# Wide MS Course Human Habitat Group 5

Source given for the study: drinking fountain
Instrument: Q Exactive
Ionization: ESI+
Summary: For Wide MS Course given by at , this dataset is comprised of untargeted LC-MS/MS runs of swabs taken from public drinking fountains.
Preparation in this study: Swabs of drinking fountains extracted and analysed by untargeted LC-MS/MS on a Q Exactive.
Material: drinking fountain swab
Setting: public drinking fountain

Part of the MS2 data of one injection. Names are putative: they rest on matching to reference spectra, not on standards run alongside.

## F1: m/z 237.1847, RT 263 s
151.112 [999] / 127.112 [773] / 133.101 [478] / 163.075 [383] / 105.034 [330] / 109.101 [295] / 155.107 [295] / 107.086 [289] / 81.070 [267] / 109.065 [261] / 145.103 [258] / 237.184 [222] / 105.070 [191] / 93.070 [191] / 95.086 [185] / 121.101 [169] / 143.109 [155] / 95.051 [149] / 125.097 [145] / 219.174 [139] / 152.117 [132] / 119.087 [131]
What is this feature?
The ion is C15H25O2+.
Peak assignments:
81.070 = C6H9+
93.070 = C7H9+
95.086 = C7H11+
105.034 = C7H5O+
105.070 = C8H9+
107.086 = C8H11+
109.065 = C7H9O+
109.101 = C8H13+
121.101 = C9H13+
127.112 = C8H15O+
133.101 = C10H13+
151.112 = C10H15O+
155.107 = C9H15O2+
219.174 = C15H23O+
237.184 = C15H25O2+ (precursor)

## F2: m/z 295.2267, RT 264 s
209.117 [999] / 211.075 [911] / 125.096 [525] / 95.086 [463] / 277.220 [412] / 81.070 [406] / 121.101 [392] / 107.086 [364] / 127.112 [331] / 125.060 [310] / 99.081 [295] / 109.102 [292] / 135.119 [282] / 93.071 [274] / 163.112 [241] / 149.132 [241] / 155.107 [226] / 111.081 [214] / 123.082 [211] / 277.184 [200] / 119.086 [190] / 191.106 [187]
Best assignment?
Ion C18H31O3+, likely [M+H]+ of C18H30O3; structure open.
Peak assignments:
81.070 = C6H9+
95.086 = C7H11+
99.081 = C6H11O+
107.086 = C8H11+
109.102 = C8H13+
111.081 = C7H11O+
119.086 = C9H11+
121.101 = C9H13+
125.060 = C7H9O2+
127.112 = C8H15O+
149.132 = C11H17+
155.107 = C9H15O2+
163.112 = C11H15O+
209.117 = C12H17O3+

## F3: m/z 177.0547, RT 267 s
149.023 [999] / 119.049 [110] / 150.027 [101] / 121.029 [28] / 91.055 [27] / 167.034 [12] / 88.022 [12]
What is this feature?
The ion is C10H9O3+.
Peak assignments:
119.049 = C8H7O+
149.023 = C8H5O3+

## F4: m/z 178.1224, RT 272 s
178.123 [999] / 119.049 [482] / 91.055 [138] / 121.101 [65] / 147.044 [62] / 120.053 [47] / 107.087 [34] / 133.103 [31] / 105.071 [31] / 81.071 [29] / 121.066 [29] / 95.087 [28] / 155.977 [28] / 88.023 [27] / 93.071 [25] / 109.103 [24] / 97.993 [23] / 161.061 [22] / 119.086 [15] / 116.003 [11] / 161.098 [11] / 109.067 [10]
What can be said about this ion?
The ion is C11H16NO+.
Peak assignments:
91.055 = C7H7+
119.049 = C8H7O+
121.101 = C9H13+
178.123 = C11H16NO+ (precursor)

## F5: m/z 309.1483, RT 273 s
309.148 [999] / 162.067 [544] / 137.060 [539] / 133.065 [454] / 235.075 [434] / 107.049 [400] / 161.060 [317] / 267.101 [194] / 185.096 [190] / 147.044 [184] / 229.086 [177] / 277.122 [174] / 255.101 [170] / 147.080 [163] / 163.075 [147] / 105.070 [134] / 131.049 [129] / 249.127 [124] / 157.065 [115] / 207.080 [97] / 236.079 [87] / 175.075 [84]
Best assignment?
The ion is C20H21O3+.
Peak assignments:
105.070 = C8H9+
107.049 = C7H7O+
131.049 = C9H7O+
133.065 = C9H9O+
137.060 = C8H9O2+
147.044 = C9H7O2+
147.080 = C10H11O+
157.065 = C11H9O+
161.060 = C10H9O2+
162.067 = C10H10O2+•
163.075 = C10H11O2+
175.075 = C11H11O2+
185.096 = C13H13O+
207.080 = C15H11O+
229.086 = C14H13O3+
235.075 = C16H11O2+
249.127 = C18H17O+
255.101 = C16H15O3+
267.101 = C17H15O3+
277.122 = C19H17O2+
309.148 = C20H21O3+ (precursor)

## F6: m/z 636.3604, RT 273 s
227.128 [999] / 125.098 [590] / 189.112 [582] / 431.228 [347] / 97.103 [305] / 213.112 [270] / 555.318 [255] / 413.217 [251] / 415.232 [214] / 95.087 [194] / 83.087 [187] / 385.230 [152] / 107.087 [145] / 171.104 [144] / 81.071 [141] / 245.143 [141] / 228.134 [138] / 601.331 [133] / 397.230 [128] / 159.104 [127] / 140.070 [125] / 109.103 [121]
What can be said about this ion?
Ion C30H54NO13+, likely [M+NH4]+ of C30H50O13; structure open.
Peak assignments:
159.104 = C11H13N+•
171.104 = C12H13N+•
189.112 = C9H17O4+
213.112 = C11H17O4+
227.128 = C12H19O4+
413.217 = C21H33O8+
415.232 = C21H35O8+
431.228 = C21H35O9+
555.318 = C29H47O10+

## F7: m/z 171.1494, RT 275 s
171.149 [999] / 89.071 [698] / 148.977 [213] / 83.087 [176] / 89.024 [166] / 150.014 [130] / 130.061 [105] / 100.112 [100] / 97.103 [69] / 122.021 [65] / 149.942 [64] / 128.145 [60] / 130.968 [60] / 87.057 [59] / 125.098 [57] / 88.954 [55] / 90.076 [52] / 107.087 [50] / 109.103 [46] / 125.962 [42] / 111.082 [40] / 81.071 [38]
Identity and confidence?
Ion C9H19N2O+, likely [M+H]+ of C9H18N2O; structure open.
Peak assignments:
89.071 = C3H9N2O+
100.112 = C6H14N+
171.149 = C9H19N2O+ (precursor)
Chance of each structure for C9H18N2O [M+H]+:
1-Cyclohexyl-3-ethylurea, CCNC(=O)NC1CCCCC1 (13%)
other (87%)

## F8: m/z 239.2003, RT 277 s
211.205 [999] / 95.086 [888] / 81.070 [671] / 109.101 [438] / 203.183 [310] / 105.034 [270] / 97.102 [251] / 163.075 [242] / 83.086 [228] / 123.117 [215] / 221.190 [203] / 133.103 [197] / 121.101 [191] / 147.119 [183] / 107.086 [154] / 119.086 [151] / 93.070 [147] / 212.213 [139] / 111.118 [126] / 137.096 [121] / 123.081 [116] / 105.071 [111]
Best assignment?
The ion is C15H27O2+.
Peak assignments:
81.070 = C6H9+
83.086 = C6H11+
93.070 = C7H9+
95.086 = C7H11+
97.102 = C7H13+
107.086 = C8H11+
109.101 = C8H13+
119.086 = C9H11+
121.101 = C9H13+
123.117 = C9H15+
137.096 = C9H13O+
211.205 = C14H27O+
221.190 = C15H25O+

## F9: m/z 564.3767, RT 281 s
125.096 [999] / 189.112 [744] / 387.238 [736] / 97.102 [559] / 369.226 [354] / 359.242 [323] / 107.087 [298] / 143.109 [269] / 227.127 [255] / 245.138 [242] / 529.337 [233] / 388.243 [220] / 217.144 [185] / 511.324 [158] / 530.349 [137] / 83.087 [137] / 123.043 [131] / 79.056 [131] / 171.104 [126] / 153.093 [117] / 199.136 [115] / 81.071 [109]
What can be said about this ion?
Ion C28H54NO10+, likely [M+NH4]+ of C28H50O10; structure open.
Peak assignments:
97.102 = C7H13+
123.043 = C7H7O2+
171.104 = C12H13N+•
189.112 = C9H17O4+
199.136 = C14H17N+•
217.144 = C11H21O4+
227.127 = C12H19O4+
245.138 = C12H21O5+
359.242 = C19H35O6+
387.238 = C20H35O7+
529.337 = C28H49O9+

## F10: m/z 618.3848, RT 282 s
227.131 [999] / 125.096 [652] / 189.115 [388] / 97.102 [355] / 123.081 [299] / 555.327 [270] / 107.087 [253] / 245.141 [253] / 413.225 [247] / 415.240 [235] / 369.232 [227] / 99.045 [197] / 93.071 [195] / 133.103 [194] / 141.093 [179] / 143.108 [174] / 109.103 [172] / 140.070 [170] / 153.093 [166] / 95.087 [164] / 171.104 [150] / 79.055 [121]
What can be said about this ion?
The ion is C31H56NO11+.
Peak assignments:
79.055 = C6H7+
97.102 = C7H13+
171.104 = C12H13N+•
189.115 = C12H15NO+•
227.131 = C15H17NO+•
245.141 = C15H19NO2+•

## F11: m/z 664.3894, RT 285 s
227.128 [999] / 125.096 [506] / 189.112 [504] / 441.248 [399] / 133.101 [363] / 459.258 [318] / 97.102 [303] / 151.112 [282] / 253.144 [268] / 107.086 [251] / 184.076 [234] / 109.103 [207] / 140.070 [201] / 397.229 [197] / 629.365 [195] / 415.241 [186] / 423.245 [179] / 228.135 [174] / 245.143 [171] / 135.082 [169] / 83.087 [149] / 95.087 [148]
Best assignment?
The ion is C32H58NO13+.
Peak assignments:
97.102 = C7H13+
107.086 = C8H11+
133.101 = C10H13+
151.112 = C10H15O+
184.076 = C12H10NO+
189.112 = C9H17O4+
227.128 = C12H19O4+
253.144 = C14H21O4+
441.248 = C23H37O8+
459.258 = C23H39O9+

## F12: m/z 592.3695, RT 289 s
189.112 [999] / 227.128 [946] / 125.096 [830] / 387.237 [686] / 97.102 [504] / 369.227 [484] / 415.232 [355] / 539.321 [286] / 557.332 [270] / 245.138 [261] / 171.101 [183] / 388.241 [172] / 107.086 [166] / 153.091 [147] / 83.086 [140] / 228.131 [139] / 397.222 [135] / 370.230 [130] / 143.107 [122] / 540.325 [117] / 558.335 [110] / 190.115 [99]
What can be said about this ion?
Ion C29H54NO11+, likely [M+NH4]+ of C29H50O11; structure open.
Peak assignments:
83.086 = C6H11+
97.102 = C7H13+
107.086 = C8H11+
143.107 = C8H15O2+
153.091 = C9H13O2+
171.101 = C9H15O3+
189.112 = C9H17O4+
227.128 = C12H19O4+
245.138 = C12H21O5+
369.227 = C20H33O6+
387.237 = C20H35O7+
415.232 = C21H35O8+
539.321 = C29H47O9+
557.332 = C29H49O10+

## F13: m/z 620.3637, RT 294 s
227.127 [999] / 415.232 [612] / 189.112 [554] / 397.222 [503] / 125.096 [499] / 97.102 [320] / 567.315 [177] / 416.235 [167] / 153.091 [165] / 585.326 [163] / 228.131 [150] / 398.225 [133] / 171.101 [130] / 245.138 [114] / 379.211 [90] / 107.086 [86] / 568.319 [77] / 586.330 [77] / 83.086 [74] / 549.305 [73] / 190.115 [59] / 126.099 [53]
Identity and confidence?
Tentative composition C30H54NO12+.
Peak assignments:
83.086 = C6H11+
97.102 = C7H13+
107.086 = C8H11+
153.091 = C9H13O2+
171.101 = C9H15O3+
189.112 = C9H17O4+
227.127 = C12H19O4+
245.138 = C12H21O5+
397.222 = C21H33O7+
415.232 = C21H35O8+
549.305 = C30H45O9+
567.315 = C30H47O10+
585.326 = C30H49O11+

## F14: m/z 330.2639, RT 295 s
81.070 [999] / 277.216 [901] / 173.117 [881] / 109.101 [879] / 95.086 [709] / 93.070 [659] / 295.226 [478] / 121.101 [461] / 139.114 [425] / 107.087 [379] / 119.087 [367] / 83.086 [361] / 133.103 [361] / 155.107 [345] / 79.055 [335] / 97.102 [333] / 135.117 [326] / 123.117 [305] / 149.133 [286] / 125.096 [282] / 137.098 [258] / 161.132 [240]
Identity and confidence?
Ion C18H36NO4+, likely [M+NH4]+ of C18H32O4; structure open.
Peak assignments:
79.055 = C6H7+
81.070 = C6H9+
83.086 = C6H11+
93.070 = C7H9+
95.086 = C7H11+
97.102 = C7H13+
109.101 = C8H13+
121.101 = C9H13+
123.117 = C9H15+
135.117 = C10H15+
149.133 = C11H17+
155.107 = C9H15O2+
161.132 = C12H17+
173.117 = C9H17O3+
277.216 = C18H29O2+
295.226 = C18H31O3+

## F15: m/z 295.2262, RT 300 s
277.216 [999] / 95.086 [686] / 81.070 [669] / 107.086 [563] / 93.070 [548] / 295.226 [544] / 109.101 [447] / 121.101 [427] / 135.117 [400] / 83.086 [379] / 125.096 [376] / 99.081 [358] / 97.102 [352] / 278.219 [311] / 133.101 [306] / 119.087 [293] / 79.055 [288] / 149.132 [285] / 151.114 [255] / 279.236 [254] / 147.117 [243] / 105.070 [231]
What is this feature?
The ion is C18H31O3+.
Peak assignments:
79.055 = C6H7+
81.070 = C6H9+
83.086 = C6H11+
93.070 = C7H9+
95.086 = C7H11+
97.102 = C7H13+
99.081 = C6H11O+
105.070 = C8H9+
107.086 = C8H11+
109.101 = C8H13+
121.101 = C9H13+
133.101 = C10H13+
135.117 = C10H15+
147.117 = C11H15+
149.132 = C11H17+
277.216 = C18H29O2+
295.226 = C18H31O3+ (precursor)

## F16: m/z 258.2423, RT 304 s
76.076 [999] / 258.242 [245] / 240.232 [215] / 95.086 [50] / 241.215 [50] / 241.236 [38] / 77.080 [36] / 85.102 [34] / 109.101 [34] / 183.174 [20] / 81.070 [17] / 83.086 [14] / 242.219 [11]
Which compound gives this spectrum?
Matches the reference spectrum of Lauric isopropanolamide. Formula C15H31NO2, ion [M+H]+, structure CCCCCCCCCCCC(=O)NCC(C)O. The spectrum does not place double bonds or branches.
Peak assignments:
76.076 = C3H10NO+
81.070 = C6H9+
83.086 = C6H11+
85.102 = C6H13+
95.086 = C7H11+
109.101 = C8H13+
183.174 = C12H23O+
240.232 = C15H30NO+
258.242 = C15H32NO2+ (precursor)

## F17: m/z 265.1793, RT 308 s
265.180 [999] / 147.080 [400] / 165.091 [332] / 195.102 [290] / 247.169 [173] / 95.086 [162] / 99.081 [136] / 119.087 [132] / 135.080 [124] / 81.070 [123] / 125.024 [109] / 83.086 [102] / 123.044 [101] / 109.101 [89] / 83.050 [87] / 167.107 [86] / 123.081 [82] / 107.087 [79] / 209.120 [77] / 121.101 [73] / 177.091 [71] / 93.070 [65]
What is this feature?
The ion is C16H25O3+.
Peak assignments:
81.070 = C6H9+
83.050 = C5H7O+
83.086 = C6H11+
93.070 = C7H9+
95.086 = C7H11+
99.081 = C6H11O+
109.101 = C8H13+
121.101 = C9H13+
123.044 = C7H7O2+
125.024 = C6H5O3+
135.080 = C9H11O+
147.080 = C10H11O+
165.091 = C10H13O2+
167.107 = C10H15O2+
177.091 = C11H13O2+
195.102 = C11H15O3+
247.169 = C16H23O2+
265.180 = C16H25O3+ (precursor)

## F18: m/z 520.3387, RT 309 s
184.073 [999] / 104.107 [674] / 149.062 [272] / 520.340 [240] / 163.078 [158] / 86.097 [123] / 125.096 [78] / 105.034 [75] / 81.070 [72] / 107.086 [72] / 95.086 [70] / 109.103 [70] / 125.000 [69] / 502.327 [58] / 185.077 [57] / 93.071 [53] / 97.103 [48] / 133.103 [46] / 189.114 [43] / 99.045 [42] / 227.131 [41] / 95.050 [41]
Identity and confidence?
LPC 18:2, C26H50NO7P, [M+H]+; lysophosphatidylcholine by its class-specific fragments. Double-bond position and branching are not determined.
Peak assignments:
81.070 = C6H9+
86.097 = C5H12N+
95.086 = C7H11+
104.107 = C5H14NO+
105.034 = C7H5O+
107.086 = C8H11+
125.000 = C2H6O4P+
184.073 = C5H15NO4P+
520.340 = C26H51NO7P+ (precursor)

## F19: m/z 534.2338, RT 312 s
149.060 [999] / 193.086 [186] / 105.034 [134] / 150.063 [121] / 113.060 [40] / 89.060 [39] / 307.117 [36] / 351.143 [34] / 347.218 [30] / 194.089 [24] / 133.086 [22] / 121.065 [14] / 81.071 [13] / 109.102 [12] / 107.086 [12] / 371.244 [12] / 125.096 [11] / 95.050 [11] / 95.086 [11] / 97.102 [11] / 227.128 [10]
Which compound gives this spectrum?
Ion C27H36NO10+, likely [M+NH4]+ of C27H32O10; structure open.
Peak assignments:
105.034 = C7H5O+
113.060 = C6H9O2+
149.060 = C9H9O2+
193.086 = C11H13O3+
Chance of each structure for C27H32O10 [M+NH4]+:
O=C(CCCC(=O)OCCOCCOC(=O)c1ccccc1)OCCOCCOC(=O)c1ccccc1 (in silico) (17%)
CC(CC(=O)OCCOCCOC(=O)c1ccccc1)C(=O)OCCOCCOC(=O)c1ccccc1 (in silico) (3%)
other (80%)

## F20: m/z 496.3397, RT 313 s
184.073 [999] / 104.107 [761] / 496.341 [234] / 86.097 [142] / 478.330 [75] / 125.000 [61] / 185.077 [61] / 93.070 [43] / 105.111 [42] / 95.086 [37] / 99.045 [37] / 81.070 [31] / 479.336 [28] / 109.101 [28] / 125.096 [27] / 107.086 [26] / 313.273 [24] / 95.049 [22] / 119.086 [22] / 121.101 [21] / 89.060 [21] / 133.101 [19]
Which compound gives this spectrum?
Fragments are those of a lysophosphatidylcholine. Mass fits LPC 16:0, C24H50NO7P, as [M+H]+.
Peak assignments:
86.097 = C5H12N+
93.070 = C7H9+
104.107 = C5H14NO+
125.000 = C2H6O4P+
184.073 = C5H15NO4P+
478.330 = C24H49NO6P+
496.341 = C24H51NO7P+ (precursor)
